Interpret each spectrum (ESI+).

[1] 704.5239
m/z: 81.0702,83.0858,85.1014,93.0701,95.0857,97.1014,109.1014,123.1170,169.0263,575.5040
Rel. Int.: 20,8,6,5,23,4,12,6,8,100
label: C6H9+,C6H11+,C6H13+,C7H9+,C7H11+,C7H13+,C8H13+,C9H15+,C4H10O5P+,C37H67O4+
Result: The ion is C38H75NO8P+. Class: Glycerophospholipids. Estimated probability 1.00. RT = 5.3 min

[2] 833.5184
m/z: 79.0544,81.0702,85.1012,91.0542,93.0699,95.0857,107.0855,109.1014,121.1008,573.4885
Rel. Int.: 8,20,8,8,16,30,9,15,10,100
label: C6H7+,C6H9+,C6H13+,C7H7+,C7H9+,C7H11+,C8H11+,C8H13+,C9H13+,C37H65O4+
Result: Likely formula C43H77O13P ([M+H]+, ion C43H78O13P+). Estimated probability 0.99. RT = 5.6 min

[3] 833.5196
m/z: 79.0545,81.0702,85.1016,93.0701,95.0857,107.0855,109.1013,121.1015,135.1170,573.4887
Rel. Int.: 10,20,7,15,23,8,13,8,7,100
label: C6H7+,C6H9+,C6H13+,C7H9+,C7H11+,C8H11+,C8H13+,C9H13+,C10H15+,C37H65O4+
Result: Likely formula C43H77O13P ([M+H]+, ion C43H78O13P+). Class: Glycerophospholipids. Estimated probability 0.99. RT = 5.5 min

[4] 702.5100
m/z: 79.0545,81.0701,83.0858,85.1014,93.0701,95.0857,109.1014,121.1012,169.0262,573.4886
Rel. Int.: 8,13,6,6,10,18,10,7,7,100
label: C6H7+,C6H9+,C6H11+,C6H13+,C7H9+,C7H11+,C8H13+,C9H13+,C4H10O5P+,C37H65O4+
Result: The ion is C38H73NO8P+. Class: Glycerophospholipids. Estimated probability 0.99. RT = 5.7 min

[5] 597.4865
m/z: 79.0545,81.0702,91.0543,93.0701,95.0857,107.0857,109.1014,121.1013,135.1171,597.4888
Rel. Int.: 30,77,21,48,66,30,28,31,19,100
label: C6H7+,C6H9+,C7H7+,C7H9+,C7H11+,C8H11+,C8H13+,C9H13+,C10H15+,precursor
Result: The ion is C39H65O4+. Estimated probability 1.00. RT = 5.6 min

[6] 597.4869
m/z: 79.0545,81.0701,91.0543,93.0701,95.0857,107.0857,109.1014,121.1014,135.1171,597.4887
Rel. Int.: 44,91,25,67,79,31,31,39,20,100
label: C6H7+,C6H9+,C7H7+,C7H9+,C7H11+,C8H11+,C8H13+,C9H13+,C10H15+,precursor
Result: The ion is C39H65O4+. Estimated probability 1.00. RT = 5.7 min

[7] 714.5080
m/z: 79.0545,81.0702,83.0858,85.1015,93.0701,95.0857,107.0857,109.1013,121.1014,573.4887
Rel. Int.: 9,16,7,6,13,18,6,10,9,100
label: C6H7+,C6H9+,C6H11+,C6H13+,C7H9+,C7H11+,C8H11+,C8H13+,C9H13+,C37H65O4+
Result: [M+H]+ of PE 34:3, C39H72NO8P (rule-based lipid annotation). Sum composition; the individual chains are not resolved. RT = 5.4 min

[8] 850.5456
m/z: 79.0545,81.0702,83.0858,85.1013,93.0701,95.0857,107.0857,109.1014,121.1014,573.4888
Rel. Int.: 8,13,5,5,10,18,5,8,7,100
label: C6H7+,C6H9+,C6H11+,C6H13+,C7H9+,C7H11+,C8H11+,C8H13+,C9H13+,C37H65O4+
Result: [M+NH4]+ of PI 34:3, C43H77O13P (rule-based lipid annotation). Only the total of carbons and double bonds is known. RT = 5.6 min

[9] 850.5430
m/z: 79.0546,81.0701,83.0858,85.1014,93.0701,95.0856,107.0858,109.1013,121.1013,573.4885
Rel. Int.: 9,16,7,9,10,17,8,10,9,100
label: C6H7+,C6H9+,C6H11+,C6H13+,C7H9+,C7H11+,C8H11+,C8H13+,C9H13+,C37H65O4+
Result: Lipid: PI 34:3 (C43H77O13P, [M+NH4]+). RT = 5.6 min

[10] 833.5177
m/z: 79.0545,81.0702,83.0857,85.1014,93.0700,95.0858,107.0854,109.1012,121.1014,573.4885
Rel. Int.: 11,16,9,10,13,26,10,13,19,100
label: C6H7+,C6H9+,C6H11+,C6H13+,C7H9+,C7H11+,C8H11+,C8H13+,C9H13+,C37H65O4+
Result: Likely formula C43H77O13P ([M+H]+, ion C43H78O13P+). Class: Glycerophospholipids. Estimated probability 0.99. RT = 5.6 min

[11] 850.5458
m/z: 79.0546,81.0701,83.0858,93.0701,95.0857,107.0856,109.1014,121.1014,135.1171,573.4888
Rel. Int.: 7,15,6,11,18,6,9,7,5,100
label: C6H7+,C6H9+,C6H11+,C7H9+,C7H11+,C8H11+,C8H13+,C9H13+,C10H15+,C37H65O4+
Result: phosphatidylinositol; PI 34:3; C43H77O13P; [M+NH4]+. Sum composition; the individual chains are not resolved. RT = 5.4 min

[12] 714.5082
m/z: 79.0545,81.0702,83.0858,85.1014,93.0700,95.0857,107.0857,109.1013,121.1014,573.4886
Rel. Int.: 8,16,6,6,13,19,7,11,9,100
label: C6H7+,C6H9+,C6H11+,C6H13+,C7H9+,C7H11+,C8H11+,C8H13+,C9H13+,C37H65O4+
Result: Fragments are those of a phosphatidylethanolamine. Mass fits PE 34:3, C39H72NO8P, as [M+H]+. Sum composition; the individual chains are not resolved. RT = 5.5 min

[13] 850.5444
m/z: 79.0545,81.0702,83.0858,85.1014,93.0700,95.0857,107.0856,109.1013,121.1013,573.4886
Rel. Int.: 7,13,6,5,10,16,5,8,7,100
label: C6H7+,C6H9+,C6H11+,C6H13+,C7H9+,C7H11+,C8H11+,C8H13+,C9H13+,C37H65O4+
Result: Lipid: PI 34:3 (C43H77O13P, [M+NH4]+). Sum composition; the individual chains are not resolved. RT = 5.5 min

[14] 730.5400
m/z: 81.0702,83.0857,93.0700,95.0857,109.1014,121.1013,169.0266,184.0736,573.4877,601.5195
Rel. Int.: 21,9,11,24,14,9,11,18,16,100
label: C6H9+,C6H11+,C7H9+,C7H11+,C8H13+,C9H13+,C4H10O5P+,C5H15NO4P+,C37H65O4+,C39H69O4+
Result: The ion is C40H77NO8P+. Estimated probability 0.95. RT = 5.4 min

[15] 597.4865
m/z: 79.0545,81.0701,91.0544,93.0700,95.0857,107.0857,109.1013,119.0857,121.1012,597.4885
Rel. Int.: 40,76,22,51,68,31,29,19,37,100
label: C6H7+,C6H9+,C7H7+,C7H9+,C7H11+,C8H11+,C8H13+,C9H11+,C9H13+,precursor
Result: The ion is C39H65O4+. Class: Glycerolipids. Estimated probability 1.00. RT = 5.5 min

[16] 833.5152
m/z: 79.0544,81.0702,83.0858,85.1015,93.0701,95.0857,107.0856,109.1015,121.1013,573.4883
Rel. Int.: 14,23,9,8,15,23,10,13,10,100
label: C6H7+,C6H9+,C6H11+,C6H13+,C7H9+,C7H11+,C8H11+,C8H13+,C9H13+,C37H65O4+
Result: Likely formula C43H77O13P ([M+H]+, ion C43H78O13P+). Estimated probability 0.99. RT = 5.5 min

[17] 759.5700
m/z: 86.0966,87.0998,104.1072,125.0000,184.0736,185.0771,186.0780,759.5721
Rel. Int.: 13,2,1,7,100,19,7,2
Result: Unassigned. RT = 5.5 min

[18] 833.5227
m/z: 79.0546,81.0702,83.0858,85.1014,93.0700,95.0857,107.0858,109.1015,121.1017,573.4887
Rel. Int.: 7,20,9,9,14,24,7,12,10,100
label: C6H7+,C6H9+,C6H11+,C6H13+,C7H9+,C7H11+,C8H11+,C8H13+,C9H13+,C37H65O4+
Result: Likely formula C43H77O13P ([M+H]+, ion C43H78O13P+). Class: Glycerophospholipids. Estimated probability 0.99. RT = 5.6 min

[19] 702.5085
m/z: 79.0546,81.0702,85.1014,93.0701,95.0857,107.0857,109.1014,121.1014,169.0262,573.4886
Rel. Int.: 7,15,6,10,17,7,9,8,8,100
label: C6H7+,C6H9+,C6H13+,C7H9+,C7H11+,C8H11+,C8H13+,C9H13+,C4H10O5P+,C37H65O4+
Result: The ion is C38H73NO8P+. Estimated probability 0.99. RT = 5.5 min

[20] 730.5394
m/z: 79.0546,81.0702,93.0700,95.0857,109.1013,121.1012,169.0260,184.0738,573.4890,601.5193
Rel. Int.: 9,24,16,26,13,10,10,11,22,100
label: C6H7+,C6H9+,C7H9+,C7H11+,C8H13+,C9H13+,C4H10O5P+,C5H15NO4P+,C37H65O4+,C39H69O4+
Result: Best ion formula, uncertain: C40H77NO8P+. Estimated probability 0.55. RT = 5.6 min

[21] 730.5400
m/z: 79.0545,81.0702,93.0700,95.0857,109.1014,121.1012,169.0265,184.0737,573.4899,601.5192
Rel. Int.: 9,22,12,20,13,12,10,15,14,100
label: C6H7+,C6H9+,C7H9+,C7H11+,C8H13+,C9H13+,C4H10O5P+,C5H15NO4P+,C37H65O4+,C39H69O4+
Result: The ion is C40H77NO8P+. Class: Glycerophospholipids. Estimated probability 0.95. RT = 5.5 min

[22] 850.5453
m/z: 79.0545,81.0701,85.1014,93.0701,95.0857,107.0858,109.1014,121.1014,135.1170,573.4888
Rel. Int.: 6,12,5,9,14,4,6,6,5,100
label: C6H7+,C6H9+,C6H13+,C7H9+,C7H11+,-,C8H13+,C9H13+,C10H15+,C37H65O4+
Result: Level 3: PI 34:3 | C43H77O13P | [M+NH4]+. Sum composition; the individual chains are not resolved. RT = 5.3 min

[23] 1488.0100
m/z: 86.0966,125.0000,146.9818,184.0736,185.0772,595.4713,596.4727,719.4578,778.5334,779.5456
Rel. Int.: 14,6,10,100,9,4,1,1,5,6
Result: No annotation. RT = 5.3 min

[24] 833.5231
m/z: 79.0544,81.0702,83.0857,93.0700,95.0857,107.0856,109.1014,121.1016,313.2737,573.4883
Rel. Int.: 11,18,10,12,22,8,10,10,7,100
label: C6H7+,C6H9+,C6H11+,C7H9+,C7H11+,C8H11+,C8H13+,C9H13+,C19H37O3+,C37H65O4+
Result: Likely formula C43H77O13P ([M+H]+, ion C43H78O13P+). Estimated probability 0.99. RT = 5.2 min

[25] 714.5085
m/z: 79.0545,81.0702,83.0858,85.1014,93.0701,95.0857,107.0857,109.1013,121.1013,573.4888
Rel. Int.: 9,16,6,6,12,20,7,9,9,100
label: C6H7+,C6H9+,C6H11+,C6H13+,C7H9+,C7H11+,C8H11+,C8H13+,C9H13+,C37H65O4+
Result: Fragments are those of a phosphatidylethanolamine. Mass fits PE 34:3, C39H72NO8P, as [M+H]+. Sum composition; the individual chains are not resolved. RT = 5.3 min

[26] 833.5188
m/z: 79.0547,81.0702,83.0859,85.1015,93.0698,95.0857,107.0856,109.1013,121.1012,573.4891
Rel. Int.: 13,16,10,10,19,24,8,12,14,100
label: C6H7+,C6H9+,C6H11+,C6H13+,C7H9+,C7H11+,C8H11+,C8H13+,C9H13+,C37H65O4+
Result: Likely formula C43H77O13P ([M+H]+, ion C43H78O13P+). Class: Glycerophospholipids. Estimated probability 0.99. RT = 5.2 min

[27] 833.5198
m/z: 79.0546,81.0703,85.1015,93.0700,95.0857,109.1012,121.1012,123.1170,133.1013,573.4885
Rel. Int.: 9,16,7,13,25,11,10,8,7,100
label: C6H7+,C6H9+,C6H13+,C7H9+,C7H11+,C8H13+,C9H13+,C9H15+,C10H13+,C37H65O4+
Result: Likely formula C43H77O13P ([M+H]+, ion C43H78O13P+). Class: Glycerophospholipids. Estimated probability 0.99. RT = 5.6 min

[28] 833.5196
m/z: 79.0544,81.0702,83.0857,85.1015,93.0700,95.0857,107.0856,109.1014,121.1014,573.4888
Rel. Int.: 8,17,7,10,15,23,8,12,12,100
label: C6H7+,C6H9+,C6H11+,C6H13+,C7H9+,C7H11+,C8H11+,C8H13+,C9H13+,C37H65O4+
Result: Likely formula C43H77O13P ([M+H]+, ion C43H78O13P+). Estimated probability 0.99. RT = 5.4 min

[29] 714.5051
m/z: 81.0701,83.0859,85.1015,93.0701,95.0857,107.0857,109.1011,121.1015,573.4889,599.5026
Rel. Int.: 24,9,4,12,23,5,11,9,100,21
label: C6H9+,C6H11+,C6H13+,C7H9+,C7H11+,C8H11+,C8H13+,C9H13+,C37H65O4+,-
Result: Lipid: PE 34:3 (C39H72NO8P, [M+H]+). Only the total of carbons and double bonds is known. RT = 5.7 min

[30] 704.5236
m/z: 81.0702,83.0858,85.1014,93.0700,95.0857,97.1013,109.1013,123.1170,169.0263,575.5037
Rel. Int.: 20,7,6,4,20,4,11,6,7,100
label: C6H9+,C6H11+,C6H13+,C7H9+,C7H11+,C7H13+,C8H13+,C9H15+,C4H10O5P+,C37H67O4+
Result: The ion is C38H75NO8P+. Estimated probability 1.00. RT = 5.3 min

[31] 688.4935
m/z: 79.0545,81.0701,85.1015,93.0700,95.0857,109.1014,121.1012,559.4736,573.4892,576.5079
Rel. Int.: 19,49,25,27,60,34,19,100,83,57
label: C6H7+,C6H9+,C6H13+,C7H9+,C7H11+,C8H13+,C9H13+,C36H63O4+,-,-
Result: The ion is C37H71NO8P+. Estimated probability 0.98. RT = 5.4 min

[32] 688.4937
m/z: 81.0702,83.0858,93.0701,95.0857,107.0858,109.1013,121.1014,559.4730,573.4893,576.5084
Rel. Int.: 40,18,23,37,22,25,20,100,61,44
label: C6H9+,C6H11+,C7H9+,C7H11+,C8H11+,C8H13+,C9H13+,C36H63O4+,-,-
Result: The ion is C37H71NO8P+. Estimated probability 0.98. RT = 5.3 min

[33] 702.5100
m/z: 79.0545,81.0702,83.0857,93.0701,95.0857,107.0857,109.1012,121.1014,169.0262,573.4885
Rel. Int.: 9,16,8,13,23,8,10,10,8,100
label: C6H7+,C6H9+,C6H11+,C7H9+,C7H11+,C8H11+,C8H13+,C9H13+,C4H10O5P+,C37H65O4+
Result: The ion is C38H73NO8P+. Estimated probability 0.99. RT = 5.8 min

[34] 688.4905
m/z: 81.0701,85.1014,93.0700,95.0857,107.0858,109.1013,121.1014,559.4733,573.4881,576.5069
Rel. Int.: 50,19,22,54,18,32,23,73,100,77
label: C6H9+,C6H13+,C7H9+,C7H11+,C8H11+,C8H13+,C9H13+,C36H63O4+,-,-
Result: The ion is C37H71NO8P+. Class: Glycerophospholipids. Estimated probability 0.98. RT = 5.5 min

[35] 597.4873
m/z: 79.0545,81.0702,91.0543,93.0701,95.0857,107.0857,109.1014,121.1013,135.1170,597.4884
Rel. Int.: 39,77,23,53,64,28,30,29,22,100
label: C6H7+,C6H9+,C7H7+,C7H9+,C7H11+,C8H11+,C8H13+,C9H13+,C10H15+,precursor
Result: The ion is C39H65O4+. Estimated probability 1.00. RT = 5.2 min

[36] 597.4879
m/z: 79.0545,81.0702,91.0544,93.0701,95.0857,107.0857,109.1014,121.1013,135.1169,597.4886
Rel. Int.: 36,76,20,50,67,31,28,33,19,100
label: C6H7+,C6H9+,C7H7+,C7H9+,C7H11+,C8H11+,C8H13+,C9H13+,C10H15+,precursor
Result: The ion is C39H65O4+. Class: Glycerolipids. Estimated probability 1.00. RT = 5.3 min

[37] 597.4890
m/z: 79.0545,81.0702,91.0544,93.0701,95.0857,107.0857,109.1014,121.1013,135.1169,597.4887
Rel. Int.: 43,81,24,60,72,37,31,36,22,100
label: C6H7+,C6H9+,C7H7+,C7H9+,C7H11+,C8H11+,C8H13+,C9H13+,C10H15+,precursor
Result: The ion is C39H65O4+. Estimated probability 1.00. RT = 5.5 min

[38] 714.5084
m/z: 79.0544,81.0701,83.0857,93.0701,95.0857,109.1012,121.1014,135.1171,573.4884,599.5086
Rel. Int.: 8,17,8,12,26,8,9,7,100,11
label: C6H7+,C6H9+,C6H11+,C7H9+,C7H11+,C8H13+,C9H13+,C10H15+,C37H65O4+,-
Result: Level 3: PE 34:3 | C39H72NO8P | [M+H]+. Sum composition; the individual chains are not resolved. RT = 5.7 min

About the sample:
Source: Cucumis melo
Mass spectrometer: Q Exactive
This injection: time: 5 days; treatment: uninoculated control; material: root, end section
Dataset: bacterized roots
Repository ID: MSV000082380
